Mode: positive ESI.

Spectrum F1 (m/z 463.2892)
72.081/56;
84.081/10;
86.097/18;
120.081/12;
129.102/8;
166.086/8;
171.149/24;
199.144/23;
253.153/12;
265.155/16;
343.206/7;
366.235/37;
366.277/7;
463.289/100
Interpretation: Likely formula C22H40N4O5 ([M+Na]+, ion C22H40N4NaO5+). This ion alone may not settle the call. RT = 3.2 min.
Assigned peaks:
- 72.081 = C4H10N+
- 84.081 = C5H10N+
- 86.097 = C5H12N+
- 120.081 = C8H10N+
- 129.102 = C6H13N2O+
- 166.086 = C9H12NO2+
- 171.149 = C9H19N2O+
- 199.144 = C10H19N2O2+
- 265.155 = C14H21N2O3+
- 366.235 = C17H33N3NaO4+
- 463.289 = C22H40N4NaO5+ (precursor)

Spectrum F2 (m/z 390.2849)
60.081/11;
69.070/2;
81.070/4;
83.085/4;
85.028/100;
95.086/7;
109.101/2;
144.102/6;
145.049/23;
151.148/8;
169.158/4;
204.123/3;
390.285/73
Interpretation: acylcarnitine; CAR 13:0;O2; C20H39NO6; [M+H]+. Only the carbons, unsaturation and extra oxygens of the chain are known. RT = 3.4 min.
Assigned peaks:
- 60.081 = C3H10N+
- 85.028 = C4H5O2+
- 95.086 = C7H11+
- 144.102 = C7H14NO2+
- 145.049 = C6H9O4+
- 151.148 = C11H19+
- 390.285 = C20H40NO6+ (precursor)

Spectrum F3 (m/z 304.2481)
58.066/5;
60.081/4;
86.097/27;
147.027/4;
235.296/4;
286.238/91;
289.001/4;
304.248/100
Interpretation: Ion formula C16H34NO4+; adduct and structure open. RT = 3.5 min.
Assigned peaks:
- 58.066 = C3H8N+
- 60.081 = C3H10N+
- 86.097 = C5H12N+
- 286.238 = C16H32NO3+
- 304.248 = C16H34NO4+ (precursor)
Chance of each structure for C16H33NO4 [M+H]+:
- 2-decyl-2-(hydroxymethyl)piperidine-3,4,5-triol, CCCCCCCCCCC1(CO)NCC(O)C(O)C1O (0.22)
- CCCCCCCCCCC(O)C1NC(CO)C(O)C1O (0.13)
- 2-(hydroxymethyl)-1-(8-methylnonyl)piperidine-3,4,5-triol, CC(C)CCCCCCCN1CC(O)C(O)C(O)C1CO (0.04)
- other (0.61)

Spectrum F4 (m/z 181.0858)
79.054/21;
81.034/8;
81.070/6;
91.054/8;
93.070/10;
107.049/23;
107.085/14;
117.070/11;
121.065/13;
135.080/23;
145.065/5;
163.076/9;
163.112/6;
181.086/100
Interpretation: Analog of Terrein (CCCC1CC(=O)C(=O)C1=O); mass difference +26.0157, +C2H2. 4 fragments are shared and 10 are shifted. Likely C10H12O3, observed as [M+H]+. The scaffold is a hypothesis. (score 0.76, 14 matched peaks). RT = 3.6 min.
Assigned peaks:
- 79.054 = C6H7+
- 81.034 = C5H5O+
- 81.070 = C6H9+
- 91.054 = C7H7+
- 93.070 = C7H9+
- 107.049 = C7H7O+
- 107.085 = C8H11+
- 117.070 = C9H9+
- 121.065 = C8H9O+
- 135.080 = C9H11O+
- 145.065 = C10H9O+
- 163.076 = C10H11O2+
- 181.086 = C10H13O3+ (precursor)

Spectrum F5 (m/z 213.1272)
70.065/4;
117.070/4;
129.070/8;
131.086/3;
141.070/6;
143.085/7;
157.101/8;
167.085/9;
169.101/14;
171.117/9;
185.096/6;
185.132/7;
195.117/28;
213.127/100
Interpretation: The ion is best explained as C15H17O+. RT = 3.7 min.
Assigned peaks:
- 117.070 = C9H9+
- 129.070 = C10H9+
- 131.086 = C10H11+
- 141.070 = C11H9+
- 143.085 = C11H11+
- 157.101 = C12H13+
- 167.085 = C13H11+
- 169.101 = C13H13+
- 171.117 = C13H15+
- 185.096 = C13H13O+
- 185.132 = C14H17+
- 195.117 = C15H15+
- 213.127 = C15H17O+ (precursor)

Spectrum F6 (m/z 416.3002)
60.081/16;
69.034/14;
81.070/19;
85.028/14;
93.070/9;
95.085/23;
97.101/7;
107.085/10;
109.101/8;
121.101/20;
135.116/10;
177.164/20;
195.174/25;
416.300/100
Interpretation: acylcarnitine; CAR 15:1;O2; C22H41NO6; [M+H]+. The places of the oxygens and of any double bond are not determined. RT = 4.0 min.
Assigned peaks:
- 60.081 = C3H10N+
- 69.034 = C4H5O+
- 81.070 = C6H9+
- 85.028 = C4H5O2+
- 93.070 = C7H9+
- 95.085 = C7H11+
- 97.101 = C7H13+
- 107.085 = C8H11+
- 109.101 = C8H13+
- 121.101 = C9H13+
- 135.116 = C10H15+
- 177.164 = C13H21+
- 195.174 = C13H23O+
- 416.300 = C22H42NO6+ (precursor)

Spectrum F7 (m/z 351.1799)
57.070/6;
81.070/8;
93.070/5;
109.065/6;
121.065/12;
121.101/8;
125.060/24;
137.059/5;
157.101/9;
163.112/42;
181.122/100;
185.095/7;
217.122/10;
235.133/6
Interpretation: Ion formula probably C19H27O6+. RT = 4.1 min.
Assigned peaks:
- 57.070 = C4H9+
- 81.070 = C6H9+
- 93.070 = C7H9+
- 109.065 = C7H9O+
- 121.065 = C8H9O+
- 121.101 = C9H13+
- 125.060 = C7H9O2+
- 137.059 = C8H9O2+
- 157.101 = C12H13+
- 163.112 = C11H15O+
- 181.122 = C11H17O2+
- 185.095 = C13H13O+
- 217.122 = C14H17O2+
- 235.133 = C14H19O3+
Chance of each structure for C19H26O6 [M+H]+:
- CC(=CC=C(O)C(=O)O)C(=O)CCC1C(=O)CCC2(C)C(O)CCC12 (0.23)
- other (0.77)

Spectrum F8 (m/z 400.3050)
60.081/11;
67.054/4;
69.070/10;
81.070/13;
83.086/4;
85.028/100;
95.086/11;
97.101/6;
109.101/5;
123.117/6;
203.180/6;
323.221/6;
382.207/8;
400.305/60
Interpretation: CAR 15:1;O, C22H41NO5, [M+H]+; acylcarnitine by its class-specific fragments. Only the carbons, unsaturation and extra oxygens of the chain are known. RT = 4.5 min.
Assigned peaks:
- 60.081 = C3H10N+
- 67.054 = C5H7+
- 69.070 = C5H9+
- 81.070 = C6H9+
- 83.086 = C6H11+
- 85.028 = C4H5O2+
- 95.086 = C7H11+
- 97.101 = C7H13+
- 109.101 = C8H13+
- 123.117 = C9H15+
- 203.180 = C15H23+
- 323.221 = C19H31O4+
- 400.305 = C22H42NO5+ (precursor)

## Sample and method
Source given for the study: environmental samples
MS platform: Q Exactive
Preparation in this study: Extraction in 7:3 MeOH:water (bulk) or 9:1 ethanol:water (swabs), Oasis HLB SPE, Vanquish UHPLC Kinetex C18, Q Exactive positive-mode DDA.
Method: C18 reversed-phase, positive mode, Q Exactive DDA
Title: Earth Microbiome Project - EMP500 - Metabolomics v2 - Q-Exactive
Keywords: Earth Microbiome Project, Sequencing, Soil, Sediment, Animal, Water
